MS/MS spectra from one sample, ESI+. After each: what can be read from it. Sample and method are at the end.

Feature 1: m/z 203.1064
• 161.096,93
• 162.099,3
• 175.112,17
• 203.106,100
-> Composition C13H15O2+; not identified further. (p = 1.00). Elutes at 1117 s.
Annotated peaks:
- 161.096: C11H13O+ loss of C2H2O
- 175.112: C12H15O+ loss of CO
- 203.106: C13H15O2+ (precursor)

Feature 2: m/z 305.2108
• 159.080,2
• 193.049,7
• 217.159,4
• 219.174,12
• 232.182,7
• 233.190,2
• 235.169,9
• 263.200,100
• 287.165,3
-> Composition C19H29O3+; not identified further. (p = 1.00). Elutes at 1122 s.
Annotated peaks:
- 219.174: C15H23O+ loss of C4H6O2
- 235.169: C15H23O2+ loss of C4H6O
- 263.200: C17H27O2+ loss of C2H2O

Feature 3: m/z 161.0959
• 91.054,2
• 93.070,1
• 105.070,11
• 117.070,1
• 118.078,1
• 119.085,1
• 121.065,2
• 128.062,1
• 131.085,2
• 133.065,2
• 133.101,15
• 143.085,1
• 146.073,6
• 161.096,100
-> Composition C11H13O+; not identified further. (p = 1.00). Elutes at 1118 s.
Annotated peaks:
- 91.054: C7H7+ loss of C4H6O
- 93.070: C7H9+ loss of C4H4O
- 105.070: C8H9+ loss of C3H4O
- 117.070: C9H9+ loss of C2H4O
- 121.065: C8H9O+ loss of C3H4
- 131.085: C10H11+ loss of CH2O
- 133.065: C9H9O+ loss of C2H4
- 133.101: C10H13+ loss of CO
- 143.085: C11H11+ loss of H2O
- 146.073: C10H10O+•
- 161.096: C11H13O+ (precursor)

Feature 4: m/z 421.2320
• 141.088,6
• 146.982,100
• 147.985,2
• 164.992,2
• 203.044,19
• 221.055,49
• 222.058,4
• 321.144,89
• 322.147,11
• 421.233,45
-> C18H39NaO7P+; most likely C18H39O7P as [M+Na]+. No structure assigned. (p = 1.00). Elutes at 1132 s.
Chance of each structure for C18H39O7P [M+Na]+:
- Tri(butoxyethyl)phosphate, CCCCOCCOP(=O)(OCCOCCCC)OCCOCCCC: 0.17
- other: 0.83
Annotated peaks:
- 141.088: C6H14NaO2+
- 146.982: C2H5NaO4P+
- 203.044: C6H13NaO4P+
- 221.055: C6H15NaO5P+
- 321.144: C12H27NaO6P+
- 421.233: C18H39NaO7P+ (precursor)

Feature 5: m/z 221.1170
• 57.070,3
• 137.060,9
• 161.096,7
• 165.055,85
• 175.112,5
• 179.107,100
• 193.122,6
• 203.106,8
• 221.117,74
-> Composition C13H17O3+; not identified further. (p = 1.00). Elutes at 1116 s.
Annotated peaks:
- 137.060: C8H9O2+ loss of C5H8O
- 161.096: C11H13O+ loss of C2H4O2
- 165.055: C9H9O3+ loss of C4H8
- 175.112: C12H15O+ loss of CH2O2
- 179.107: C11H15O2+ loss of C2H2O
- 193.122: C12H17O2+ loss of CO
- 203.106: C13H15O2+ loss of H2O
- 221.117: C13H17O3+ (precursor)

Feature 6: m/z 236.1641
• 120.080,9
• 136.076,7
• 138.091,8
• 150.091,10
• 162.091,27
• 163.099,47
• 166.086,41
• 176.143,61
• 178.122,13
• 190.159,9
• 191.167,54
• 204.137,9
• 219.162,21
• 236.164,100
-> C14H22NO2+; most likely C14H21NO2 as [M+H]+. No structure assigned. (p = 0.94). Elutes at 1136 s.
Annotated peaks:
- 120.080: C8H10N+
- 136.076: C8H10NO+
- 138.091: C8H12NO+ loss of C6H10O
- 150.091: C9H12NO+ loss of C5H10O
- 162.091: C10H12NO+ loss of C4H10O
- 163.099: C10H13NO+•
- 166.086: C9H12NO2+ loss of C5H10
- 176.143: C12H18N+ loss of C2H4O2
- 178.122: C11H16NO+ loss of C3H6O
- 190.159: C13H20N+ loss of CH2O2
- 191.167: C13H21N+•
- 204.137: C13H18NO+ loss of CH4O
- 219.162: C14H21NO+•
- 236.164: C14H22NO2+ (precursor)

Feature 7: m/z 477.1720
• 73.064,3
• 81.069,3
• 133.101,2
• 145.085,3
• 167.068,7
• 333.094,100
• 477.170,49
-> Composition C22H30NaO10+; not identified further. (p = 0.97). Elutes at 1056 s.
Annotated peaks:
- 167.068: C7H12NaO3+
- 333.094: C15H18NaO7+
- 477.170: C22H30NaO10+ (precursor)

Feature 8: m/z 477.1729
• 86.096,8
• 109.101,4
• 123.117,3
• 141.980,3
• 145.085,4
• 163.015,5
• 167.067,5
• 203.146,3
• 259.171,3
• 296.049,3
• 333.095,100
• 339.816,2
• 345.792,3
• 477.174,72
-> Composition C22H30NaO10+; not identified further. (p = 0.97). Elutes at 1044 s.
Annotated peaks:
- 109.101: C8H13+
- 167.067: C7H12NaO3+
- 333.095: C15H18NaO7+
- 477.174: C22H30NaO10+ (precursor)

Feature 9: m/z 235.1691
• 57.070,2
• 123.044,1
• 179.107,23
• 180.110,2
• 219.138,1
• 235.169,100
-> Best structure, with high confidence: 3,5-Ditert-butyl-4-hydroxybenzaldehyde, CC(C)(C)c1cc(C=O)cc(C(C)(C)C)c1O (C15H22O2, [M+H]+). (p = 0.91). Elutes at 1107 s.
Chance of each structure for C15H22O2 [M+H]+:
- 3,5-Ditert-butyl-4-hydroxybenzaldehyde, CC(C)(C)c1cc(C=O)cc(C(C)(C)C)c1O: 0.91
- 3,5-Di-tert-butylsalicylaldehyde, CC(C)(C)c1cc(C=O)c(O)c(C(C)(C)C)c1: 0.05
- other: 0.04
Annotated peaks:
- 57.070: C4H9+
- 179.107: C11H15O2+ loss of C4H8
- 235.169: C15H23O2+ (precursor)

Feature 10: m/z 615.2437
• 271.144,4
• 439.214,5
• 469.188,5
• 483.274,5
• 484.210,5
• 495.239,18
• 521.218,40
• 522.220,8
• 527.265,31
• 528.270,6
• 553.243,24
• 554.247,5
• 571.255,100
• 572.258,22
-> C33H35N4O8+; most likely C33H34N4O8 as [M+H]+. No structure assigned. Likely class: Tetrapyrroles and derivatives. (p = 0.97). Elutes at 1061 s.
Annotated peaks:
- 271.144: C16H19N2O2+
- 483.274: C30H35N4O2+
- 484.210: C30H30NO5+
- 495.239: C30H31N4O3+
- 527.265: C31H35N4O4+ loss of C2O4
- 553.243: C32H33N4O5+ loss of CH2O3
- 571.255: C32H35N4O6+ loss of CO2

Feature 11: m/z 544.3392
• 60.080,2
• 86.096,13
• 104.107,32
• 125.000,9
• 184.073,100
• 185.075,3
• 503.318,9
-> lysophosphatidylcholine; LPC 20:4; C28H50NO7P; [M+H]+. Elutes at 1073 s.
Annotated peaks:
- 86.096: C5H12N+
- 104.107: C5H14NO+
- 125.000: C2H6O4P+
- 184.073: C5H15NO4P+

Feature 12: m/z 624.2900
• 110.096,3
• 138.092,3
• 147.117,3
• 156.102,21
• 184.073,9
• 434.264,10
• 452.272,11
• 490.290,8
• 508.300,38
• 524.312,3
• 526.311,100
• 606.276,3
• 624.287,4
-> No annotation. Elutes at 1085 s.

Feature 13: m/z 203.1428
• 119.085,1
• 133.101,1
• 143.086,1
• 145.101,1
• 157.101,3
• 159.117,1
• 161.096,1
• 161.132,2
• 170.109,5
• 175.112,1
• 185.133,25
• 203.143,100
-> Composition C14H19O+; not identified further. (p = 1.00). Elutes at 1105 s.
Annotated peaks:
- 119.085: C9H11+ loss of C5H8O
- 157.101: C12H13+ loss of C2H6O
- 161.132: C12H17+ loss of C2H2O
- 170.109: C13H14+•
- 185.133: C14H17+ loss of H2O
- 203.143: C14H19O+ (precursor)

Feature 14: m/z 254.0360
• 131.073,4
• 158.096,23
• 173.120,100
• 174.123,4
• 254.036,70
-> No annotation. Elutes at 1130 s.

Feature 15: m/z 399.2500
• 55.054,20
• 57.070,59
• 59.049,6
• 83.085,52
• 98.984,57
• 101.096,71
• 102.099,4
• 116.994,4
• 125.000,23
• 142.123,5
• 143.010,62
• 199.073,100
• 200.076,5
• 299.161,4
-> [M+H]+, C18H39O7P, CCCCOCCOP(=O)(OCCOCCCC)OCCOCCCC, Tri(butoxyethyl)phosphate [level 2] A positional isomer or stereoisomer could give the same spectrum. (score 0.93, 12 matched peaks). Elutes at 1132 s.
Annotated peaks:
- 55.054: C4H7+
- 57.070: C4H9+
- 59.049: C3H7O+
- 83.085: C6H11+
- 98.984: H4O4P+
- 101.096: C6H13O+
- 125.000: C2H6O4P+
- 143.010: C2H8O5P+
- 199.073: C6H16O5P+
- 299.161: C12H28O6P+

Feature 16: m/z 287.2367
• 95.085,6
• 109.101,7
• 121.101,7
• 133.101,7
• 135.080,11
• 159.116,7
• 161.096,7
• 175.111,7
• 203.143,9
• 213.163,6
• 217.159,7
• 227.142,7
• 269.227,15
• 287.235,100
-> Composition C20H31O+; not identified further. (p = 1.00). Elutes at 1043 s.
Annotated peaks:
- 95.085: C7H11+
- 109.101: C8H13+
- 121.101: C9H13+
- 133.101: C10H13+
- 135.080: C9H11O+
- 159.116: C12H15+
- 161.096: C11H13O+
- 175.111: C12H15O+
- 203.143: C14H19O+ loss of C6H12
- 213.163: C16H21+ loss of C4H10O
- 217.159: C15H21O+ loss of C5H10
- 269.227: C20H29+ loss of H2O
- 287.235: C20H31O+ (precursor)

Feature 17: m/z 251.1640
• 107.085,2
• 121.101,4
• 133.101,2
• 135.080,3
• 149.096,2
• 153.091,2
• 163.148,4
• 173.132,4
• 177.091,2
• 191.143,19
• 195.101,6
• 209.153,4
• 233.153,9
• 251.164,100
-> Composition C15H23O3+; not identified further. (p = 1.00). Elutes at 1053 s.
Annotated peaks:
- 107.085: C8H11+
- 121.101: C9H13+
- 133.101: C10H13+
- 135.080: C9H11O+
- 149.096: C10H13O+
- 153.091: C9H13O2+ loss of C6H10O
- 163.148: C12H19+ loss of C3H4O3
- 173.132: C13H17+ loss of C2H6O3
- 177.091: C11H13O2+ loss of C4H10O
- 191.143: C13H19O+ loss of C2H4O2
- 195.101: C11H15O3+ loss of C4H8
- 209.153: C13H21O2+ loss of C2H2O
- 233.153: C15H21O2+ loss of H2O
- 251.164: C15H23O3+ (precursor)

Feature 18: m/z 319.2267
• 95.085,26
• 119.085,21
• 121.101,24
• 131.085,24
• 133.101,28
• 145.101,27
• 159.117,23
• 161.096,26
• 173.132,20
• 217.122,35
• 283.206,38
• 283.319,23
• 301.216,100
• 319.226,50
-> Composition C20H31O3+; not identified further. (p = 1.00). Elutes at 1049 s.
Annotated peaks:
- 95.085: C7H11+
- 119.085: C9H11+
- 121.101: C9H13+
- 131.085: C10H11+
- 133.101: C10H13+
- 145.101: C11H13+
- 159.117: C12H15+
- 161.096: C11H13O+
- 173.132: C13H17+
- 217.122: C14H17O2+
- 301.216: C20H29O2+ loss of H2O
- 319.226: C20H31O3+ (precursor)

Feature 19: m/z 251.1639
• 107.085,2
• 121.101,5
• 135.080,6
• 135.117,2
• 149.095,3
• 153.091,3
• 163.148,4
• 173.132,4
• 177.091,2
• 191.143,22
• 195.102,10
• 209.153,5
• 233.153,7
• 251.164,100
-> Composition C15H23O3+; not identified further. (p = 1.00). Elutes at 1052 s.
Annotated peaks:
- 107.085: C8H11+
- 121.101: C9H13+
- 135.080: C9H11O+
- 135.117: C10H15+
- 149.095: C10H13O+
- 153.091: C9H13O2+ loss of C6H10O
- 163.148: C12H19+ loss of C3H4O3
- 173.132: C13H17+ loss of C2H6O3
- 177.091: C11H13O2+ loss of C4H10O
- 191.143: C13H19O+ loss of C2H4O2
- 195.102: C11H15O3+ loss of C4H8
- 209.153: C13H21O2+ loss of C2H2O
- 233.153: C15H21O2+ loss of H2O
- 251.164: C15H23O3+ (precursor)

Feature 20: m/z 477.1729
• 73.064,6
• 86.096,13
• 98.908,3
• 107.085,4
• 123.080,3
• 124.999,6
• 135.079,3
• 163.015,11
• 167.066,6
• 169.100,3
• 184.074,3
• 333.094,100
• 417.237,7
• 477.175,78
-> No confident match or formula. Elutes at 1043 s.

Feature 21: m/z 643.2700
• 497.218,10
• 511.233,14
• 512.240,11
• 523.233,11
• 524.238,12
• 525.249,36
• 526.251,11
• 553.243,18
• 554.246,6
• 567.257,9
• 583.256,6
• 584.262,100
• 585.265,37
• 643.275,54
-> Unknown. Elutes at 1058 s.

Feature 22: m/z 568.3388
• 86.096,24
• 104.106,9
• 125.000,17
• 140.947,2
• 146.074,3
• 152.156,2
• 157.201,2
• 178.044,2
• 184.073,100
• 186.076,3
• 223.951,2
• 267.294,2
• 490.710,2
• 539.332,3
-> LPC 22:6, C30H50NO7P, [M+H]+; lysophosphatidylcholine by its class-specific fragments. Double-bond position and branching are not determined. Elutes at 1064 s.
Annotated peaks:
- 86.096: C5H12N+
- 104.106: C5H14NO+
- 125.000: C2H6O4P+
- 184.073: C5H15NO4P+

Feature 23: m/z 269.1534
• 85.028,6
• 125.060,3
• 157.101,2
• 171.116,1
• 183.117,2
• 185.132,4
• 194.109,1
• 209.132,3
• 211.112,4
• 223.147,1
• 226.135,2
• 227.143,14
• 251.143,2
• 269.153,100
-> Composition C18H21O2+; not identified further. (p = 0.99). Elutes at 1090 s.
Annotated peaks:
- 85.028: C4H5O2+
- 125.060: C7H9O2+
- 157.101: C12H13+
- 171.116: C13H15+ loss of C5H6O2
- 183.117: C14H15+ loss of C4H6O2
- 185.132: C14H17+ loss of C4H4O2
- 209.132: C16H17+ loss of C2H4O2
- 211.112: C15H15O+ loss of C3H6O
- 223.147: C17H19+ loss of CH2O2
- 226.135: C16H18O+•
- 227.143: C16H19O+ loss of C2H2O
- 251.143: C18H19O+ loss of H2O
- 269.153: C18H21O2+ (precursor)

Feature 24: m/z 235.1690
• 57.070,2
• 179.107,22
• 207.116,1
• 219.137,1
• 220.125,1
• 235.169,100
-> C15H23O2+; most likely C15H22O2 as [M+H]+. No structure assigned. (p = 0.93). Elutes at 1117 s.
Chance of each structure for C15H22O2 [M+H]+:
- CCc1ccc(C(=O)OC(CC)C(C)C)cc1: 0.47
- butyl 4-tert-butylbenzoate, CCCCOC(=O)c1ccc(C(C)(C)C)cc1: 0.04
- other: 0.49
Annotated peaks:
- 57.070: C4H9+
- 179.107: C11H15O2+ loss of C4H8
- 235.169: C15H23O2+ (precursor)

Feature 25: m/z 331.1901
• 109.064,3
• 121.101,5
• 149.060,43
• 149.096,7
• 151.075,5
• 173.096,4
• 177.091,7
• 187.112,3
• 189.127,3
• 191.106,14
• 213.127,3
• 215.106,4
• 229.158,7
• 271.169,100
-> Composition C20H27O4+; not identified further. (p = 1.00). Elutes at 1122 s.
Annotated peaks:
- 121.101: C9H13+
- 149.060: C9H9O2+
- 149.096: C10H13O+
- 151.075: C9H11O2+
- 177.091: C11H13O2+
- 191.106: C12H15O2+
- 229.158: C16H21O+
- 271.169: C18H23O2+ loss of C2H4O2

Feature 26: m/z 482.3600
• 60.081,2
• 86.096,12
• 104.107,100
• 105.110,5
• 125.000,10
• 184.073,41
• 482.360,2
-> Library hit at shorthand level: LPC O-16:0 | C24H52NO6P | [M+H]+. Branching and the place of the chain on the backbone are not determined. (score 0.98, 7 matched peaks). Elutes at 1110 s.
Annotated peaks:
- 60.081: C3H10N+
- 86.096: C5H12N+
- 104.107: C5H14NO+
- 125.000: C2H6O4P+
- 184.073: C5H15NO4P+
- 482.360: C24H53NO6P+ (precursor)

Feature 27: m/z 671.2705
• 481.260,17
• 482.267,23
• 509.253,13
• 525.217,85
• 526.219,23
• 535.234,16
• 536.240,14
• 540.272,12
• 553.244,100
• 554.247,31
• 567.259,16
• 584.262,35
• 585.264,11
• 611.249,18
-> No confident match or formula. Elutes at 1069 s.

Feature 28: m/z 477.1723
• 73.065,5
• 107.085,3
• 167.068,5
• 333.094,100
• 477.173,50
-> Composition C22H30NaO10+; not identified further. (p = 0.97). Elutes at 1057 s.
Annotated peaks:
- 73.065: C4H9O+
- 167.068: C7H12NaO3+
- 333.094: C15H18NaO7+
- 477.173: C22H30NaO10+ (precursor)

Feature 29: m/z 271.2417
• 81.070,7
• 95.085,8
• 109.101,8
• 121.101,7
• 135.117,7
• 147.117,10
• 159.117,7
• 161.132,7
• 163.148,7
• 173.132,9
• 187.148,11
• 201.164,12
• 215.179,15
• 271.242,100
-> Composition C20H31+; not identified further. (p = 1.00). Elutes at 1065 s.
Annotated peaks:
- 81.070: C6H9+
- 95.085: C7H11+
- 109.101: C8H13+
- 121.101: C9H13+
- 135.117: C10H15+
- 147.117: C11H15+
- 159.117: C12H15+
- 161.132: C12H17+
- 163.148: C12H19+
- 173.132: C13H17+ loss of C7H14
- 187.148: C14H19+ loss of C6H12
- 201.164: C15H21+ loss of C5H10
- 215.179: C16H23+ loss of C4H8
- 271.242: C20H31+ (precursor)

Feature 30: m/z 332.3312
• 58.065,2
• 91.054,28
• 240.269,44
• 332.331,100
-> [M]+ of C23H42N: Benzyl-dimethyl-tetradecylammonium, CCCCCCCCCCCCCC[N+](C)(C)Cc1ccccc1, or an isomer much like it. Likely class: Benzene and substituted derivatives. (p = 0.97). Elutes at 1048 s.
Chance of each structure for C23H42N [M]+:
- Benzyl-dimethyl-tetradecylammonium, CCCCCCCCCCCCCC[N+](C)(C)Cc1ccccc1: 0.97
- other: 0.03
Annotated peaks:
- 58.065: C3H8N+
- 91.054: C7H7+
- 240.269: C16H34N+ loss of C7H8
- 332.331: C23H42N+ (precursor)

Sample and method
Source given for the study: environmental samples
Mass spectrometer: Q Exactive
Study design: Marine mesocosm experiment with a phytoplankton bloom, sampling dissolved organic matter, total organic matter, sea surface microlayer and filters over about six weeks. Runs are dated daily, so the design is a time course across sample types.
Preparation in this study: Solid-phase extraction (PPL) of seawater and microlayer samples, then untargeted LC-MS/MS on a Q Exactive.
Sample: material: dissolved organic matter; setting: seaspray mesocosm; extract: solid-phase extraction (PPL)
Project: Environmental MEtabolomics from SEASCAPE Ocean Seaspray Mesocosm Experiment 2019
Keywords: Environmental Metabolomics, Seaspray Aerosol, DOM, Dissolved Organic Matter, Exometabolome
